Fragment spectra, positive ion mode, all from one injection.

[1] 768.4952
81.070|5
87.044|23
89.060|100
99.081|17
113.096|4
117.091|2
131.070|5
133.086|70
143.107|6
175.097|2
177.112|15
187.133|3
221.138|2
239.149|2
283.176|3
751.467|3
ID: Ion C34H74NO17+, likely [M+NH4]+ of C34H70O17; structure open. Likely class: Organooxygen compounds. RT 5.9 min.
Candidates for C34H70O17 [M+NH4]+, with the chance of each: CCC(CO)(COCCOCCOCCOCCOCCOCCOCCO)COCCOCCOCCOCCOCCOCCOCCO (in silico): 7%; CCC(COCCOCCOCCOCCO)(COCCOCCOCCOCCOCCO)COCCOCCOCCOCCOCCO (in silico): 4%; something else: 89%
Peak formulas, by exact mass: 81.070 C6H9+; 87.044 C4H7O2+; 89.060 C4H9O2+; 99.081 C6H11O+; 131.070 C6H11O3+; 133.086 C6H13O3+; 143.107 C8H15O2+; 177.112 C8H17O4+

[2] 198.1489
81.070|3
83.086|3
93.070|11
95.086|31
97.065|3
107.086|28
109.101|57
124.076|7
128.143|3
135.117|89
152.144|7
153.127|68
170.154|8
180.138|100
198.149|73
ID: Composition C11H20NO2+; not identified further. RT 6.0 min.
Peak formulas, by exact mass: 93.070 C7H9+ (loss of C4H11NO2); 95.086 C7H11+ (loss of C4H9NO2); 107.086 C8H11+ (loss of C3H9NO2); 109.101 C8H13+ (loss of C3H7NO2); 124.076 C7H10NO+ (loss of C4H10O); 135.117 C10H15+ (loss of CH5NO2); 152.144 C10H18N+ (loss of CH2O2); 153.127 C10H17O+ (loss of CH3NO); 170.154 C10H20NO+ (loss of CO); 180.138 C11H18NO+ (loss of H2O); 198.149 precursor

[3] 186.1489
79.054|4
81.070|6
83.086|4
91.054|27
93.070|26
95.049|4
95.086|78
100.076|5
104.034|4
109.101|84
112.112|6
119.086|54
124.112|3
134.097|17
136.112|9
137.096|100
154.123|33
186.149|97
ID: Composition C10H20NO2+; not identified further. RT 5.9 min.
Peak formulas, by exact mass: 81.070 C6H9+ (loss of C4H11NO2); 91.054 C7H7+ (loss of C3H13NO2); 93.070 C7H9+ (loss of C3H11NO2); 95.086 C7H11+ (loss of C3H9NO2); 100.076 C5H10NO+ (loss of C5H10O); 109.101 C8H13+ (loss of C2H7NO2); 112.112 C7H14N+ (loss of C3H6O2); 119.086 C9H11+ (loss of CH9NO2); 134.097 C9H12N+ (loss of CH8O2); 136.112 C9H14N+ (loss of CH6O2); 137.096 C9H13O+ (loss of CH7NO); 154.123 C9H16NO+ (loss of CH4O); 186.149 precursor

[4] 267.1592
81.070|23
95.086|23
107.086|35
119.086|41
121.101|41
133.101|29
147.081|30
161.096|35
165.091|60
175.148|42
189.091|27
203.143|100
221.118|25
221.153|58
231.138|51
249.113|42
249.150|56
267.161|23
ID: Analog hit: Damsin | C=C1C(=O)OC2C1CCC(C)C1CCC(=O)C12C | [M+H]+ | delta +18.0106 | +H2O. That gives C15H23O4+. Suggests water added: a hydrated form, or a less dehydrated ion of the same compound. The scaffold is a hypothesis. RT 5.8 min.
Peak formulas, by exact mass: 81.070 C6H9+ (loss of C9H14O4); 95.086 C7H11+ (loss of C8H12O4); 107.086 C8H11+ (loss of C7H12O4); 119.086 C9H11+ (loss of C6H12O4); 121.101 C9H13+ (loss of C6H10O4); 133.101 C10H13+ (loss of C5H10O4); 147.081 C10H11O+ (loss of C5H12O3); 161.096 C11H13O+ (loss of C4H10O3); 165.091 C10H13O2+ (loss of C5H10O2); 175.148 C13H19+ (loss of C2H4O4); 189.091 C12H13O2+ (loss of C3H10O2); 203.143 C14H19O+ (loss of CH2O2 + H2O); 221.153 C14H21O2+ (loss of CH2O2); 231.138 C15H19O2+ (loss of 2 H2O); 267.161 precursor

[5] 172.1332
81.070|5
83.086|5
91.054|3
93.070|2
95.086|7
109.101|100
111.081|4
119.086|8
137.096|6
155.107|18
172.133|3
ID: Ion C9H18NO2+, likely [M+NH4]+ of C9H14O2; structure open. RT 5.9 min.
Peak formulas, by exact mass: 81.070 C6H9+ (loss of C3H9NO2); 83.086 C6H11+ (loss of C3H7NO2); 95.086 C7H11+ (loss of C2H7NO2); 109.101 C8H13+ (loss of CH5NO2); 111.081 C7H11O+ (loss of C2H7NO); 119.086 C9H11+ (loss of 2 H2O + NH3); 137.096 C9H13O+ (loss of H2O + NH3); 155.107 C9H15O2+ (loss of NH3); 172.133 precursor

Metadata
Source given for the study: environmental samples
Instrument: Q Exactive
Study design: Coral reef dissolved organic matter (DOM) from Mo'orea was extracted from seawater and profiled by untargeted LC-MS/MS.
Material: seawater DOM (PPL extract)
Method: Q Exactive LC-MS/MS, PPL extract
Setting: coral reef, Mo'orea
Dataset: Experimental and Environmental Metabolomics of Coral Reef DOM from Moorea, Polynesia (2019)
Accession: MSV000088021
